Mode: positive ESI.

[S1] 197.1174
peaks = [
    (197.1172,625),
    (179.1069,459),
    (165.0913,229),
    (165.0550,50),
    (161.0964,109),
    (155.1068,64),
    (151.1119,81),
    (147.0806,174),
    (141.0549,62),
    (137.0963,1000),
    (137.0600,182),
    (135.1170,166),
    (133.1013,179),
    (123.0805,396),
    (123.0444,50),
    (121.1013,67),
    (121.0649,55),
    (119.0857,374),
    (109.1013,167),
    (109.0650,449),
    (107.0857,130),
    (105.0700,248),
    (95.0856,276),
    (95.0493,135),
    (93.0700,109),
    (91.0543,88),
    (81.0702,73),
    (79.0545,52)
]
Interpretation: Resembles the [M+H]+ spectrum of Methyl jasmonate (CCC=CCC1C(=O)CCC1CC(=O)OC, m/z 225.1485); the precursor differs by -C2H4. Likely C11H16O3, observed as [M+H]+. The scaffold is a hypothesis. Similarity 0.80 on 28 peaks. It comes off at 368 s.
Peak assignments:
  79.0545 C6H7+
  81.0702 C6H9+
  91.0543 C7H7+
  93.0700 C7H9+
  95.0493 C6H7O+
  95.0856 C7H11+
  105.0700 C8H9+ (C3H8O3 lost)
  107.0857 C8H11+ (C3H6O3 lost)
  109.0650 C7H9O+ (C4H8O2 lost)
  109.1013 C8H13+ (C3H4O3 lost)
  119.0857 C9H11+ (C2H6O3 lost)
  121.0649 C8H9O+ (C3H8O2 lost)
  121.1013 C9H13+ (C2H4O3 lost)
  123.0444 C7H7O2+ (C4H10O lost)
  123.0805 C8H11O+ (C3H6O2 lost)
  133.1013 C10H13+ (CH2O2 + H2O lost)
  137.0600 C8H9O2+ (C3H8O lost)
  137.0963 C9H13O+ (C2H4O2 lost)
  141.0549 C7H9O3+ (C4H8 lost)
  147.0806 C10H11O+ (CH6O2 lost)
  151.1119 C10H15O+ (CH2O2 lost)
  161.0964 C11H13O+ (2 H2O lost)
  165.0913 C10H13O2+ (CH4O lost)
  179.1069 C11H15O2+ (H2O lost)
  197.1172 C11H17O3+ precursor

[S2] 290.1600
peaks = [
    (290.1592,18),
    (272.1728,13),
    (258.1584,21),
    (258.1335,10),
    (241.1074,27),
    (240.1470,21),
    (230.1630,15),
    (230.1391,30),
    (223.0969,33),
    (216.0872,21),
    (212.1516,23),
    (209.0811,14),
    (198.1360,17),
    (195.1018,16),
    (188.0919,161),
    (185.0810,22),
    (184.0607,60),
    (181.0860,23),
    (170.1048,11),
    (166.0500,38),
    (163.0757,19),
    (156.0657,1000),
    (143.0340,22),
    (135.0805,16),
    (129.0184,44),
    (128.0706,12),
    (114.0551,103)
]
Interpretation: C13H24NO6+; most likely C13H23NO6 as [M+H]+. No structure assigned. Estimated probability 0.95. It comes off at 366 s.
Peak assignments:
  114.0551 C5H8NO2+
  129.0184 C5H5O4+
  156.0657 C7H10NO3+
  188.0919 C8H14NO4+
  290.1592 C13H24NO6+ precursor

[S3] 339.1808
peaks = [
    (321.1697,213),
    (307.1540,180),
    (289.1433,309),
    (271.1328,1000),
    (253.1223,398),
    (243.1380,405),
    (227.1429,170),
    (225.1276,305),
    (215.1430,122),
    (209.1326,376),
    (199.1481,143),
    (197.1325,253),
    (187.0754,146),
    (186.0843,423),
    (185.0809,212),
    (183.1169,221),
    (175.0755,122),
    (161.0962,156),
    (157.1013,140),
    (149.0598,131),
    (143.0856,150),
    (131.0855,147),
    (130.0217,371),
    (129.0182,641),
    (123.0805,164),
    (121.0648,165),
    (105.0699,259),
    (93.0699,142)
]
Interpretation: C18H27O6+; most likely C18H26O6 as [M+H]+. No structure assigned. Estimated probability 0.97. It comes off at 368 s.
Peak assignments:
  93.0699 C7H9+
  105.0699 C8H9+
  121.0648 C8H9O+
  123.0805 C8H11O+
  129.0182 C5H5O4+
  143.0856 C11H11+
  149.0598 C9H9O2+
  157.1013 C12H13+
  161.0962 C11H13O+
  175.0755 C11H11O2+
  183.1169 C14H15+
  185.0809 C9H13O4+
  197.1325 C15H17+
  199.1481 C15H19+
  209.1326 C16H17+
  215.1430 C15H19O+
  225.1276 C16H17O+
  227.1429 C16H19O+
  243.1380 C16H19O2+ (C2H8O4 lost)
  253.1223 C17H17O2+ (CH10O4 lost)
  271.1328 C17H19O3+ (CH8O3 lost)
  289.1433 C17H21O4+ (CH6O2 lost)
  307.1540 C17H23O5+ (CH4O lost)
  321.1697 C18H25O5+ (H2O lost)

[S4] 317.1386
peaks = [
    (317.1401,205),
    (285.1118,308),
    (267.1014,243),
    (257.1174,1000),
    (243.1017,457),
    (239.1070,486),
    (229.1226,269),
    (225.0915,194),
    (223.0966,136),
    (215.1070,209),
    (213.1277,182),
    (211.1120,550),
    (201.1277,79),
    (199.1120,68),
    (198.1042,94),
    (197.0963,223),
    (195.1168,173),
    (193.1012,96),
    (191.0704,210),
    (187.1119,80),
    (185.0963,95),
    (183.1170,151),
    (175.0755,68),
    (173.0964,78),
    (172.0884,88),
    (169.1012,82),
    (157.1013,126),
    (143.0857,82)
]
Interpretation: Ion formula C18H21O5+; adduct and structure open. Estimated probability 1.00. It comes off at 366 s.
Peak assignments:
  143.0857 C11H11+
  157.1013 C12H13+
  169.1012 C13H13+
  173.0964 C12H13O+
  175.0755 C11H11O2+
  183.1170 C14H15+
  185.0963 C13H13O+
  187.1119 C13H15O+
  191.0704 C11H11O3+
  193.1012 C15H13+
  195.1168 C15H15+
  197.0963 C14H13O+
  199.1120 C14H15O+
  201.1277 C14H17O+
  211.1120 C15H15O+
  213.1277 C15H17O+
  215.1070 C14H15O2+
  223.0966 C12H15O4+ (C6H6O lost)
  225.0915 C15H13O2+ (C3H8O3 lost)
  229.1226 C15H17O2+ (C3H4O3 lost)
  239.1070 C16H15O2+ (C2H6O3 lost)
  243.1017 C15H15O3+ (C3H6O2 lost)
  257.1174 C16H17O3+ (C2H4O2 lost)
  267.1014 C17H15O3+ (CH6O2 lost)
  285.1118 C17H17O4+ (CH4O lost)
  317.1401 C18H21O5+ precursor

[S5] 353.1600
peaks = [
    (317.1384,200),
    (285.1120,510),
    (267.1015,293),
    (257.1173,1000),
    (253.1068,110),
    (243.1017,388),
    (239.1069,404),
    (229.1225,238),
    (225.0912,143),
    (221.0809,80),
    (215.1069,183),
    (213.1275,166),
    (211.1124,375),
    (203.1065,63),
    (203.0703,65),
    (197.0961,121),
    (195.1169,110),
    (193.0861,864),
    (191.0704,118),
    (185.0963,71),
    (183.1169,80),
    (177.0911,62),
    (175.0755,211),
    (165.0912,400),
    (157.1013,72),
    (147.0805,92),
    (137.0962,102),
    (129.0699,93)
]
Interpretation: C18H25O7+; most likely C18H24O7 as [M+H]+. No structure assigned. Estimated probability 0.98. It comes off at 366 s.
Peak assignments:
  129.0699 C10H9+
  137.0962 C9H13O+
  147.0805 C10H11O+
  157.1013 C12H13+
  165.0912 C10H13O2+
  175.0755 C11H11O2+
  177.0911 C11H13O2+
  183.1169 C14H15+
  185.0963 C13H13O+
  191.0704 C11H11O3+
  193.0861 C11H13O3+
  195.1169 C15H15+
  203.0703 C12H11O3+
  203.1065 C13H15O2+
  211.1124 C15H15O+
  213.1275 C15H17O+
  215.1069 C14H15O2+
  221.0809 C12H13O4+
  225.0912 C15H13O2+
  229.1225 C15H17O2+
  239.1069 C16H15O2+
  243.1017 C15H15O3+
  253.1068 C13H17O5+
  257.1173 C16H17O3+ (C2H8O4 lost)
  267.1015 C17H15O3+ (CH10O4 lost)
  285.1120 C17H17O4+ (CH8O3 lost)
  317.1384 C18H21O5+ (2 H2O lost)

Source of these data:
Source given for the study: environmental samples
Instrument: Q Exactive
Extract: solid-phase extraction (PPL)
Material: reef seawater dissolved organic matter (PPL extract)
Setting: coral reef, Moorea
Data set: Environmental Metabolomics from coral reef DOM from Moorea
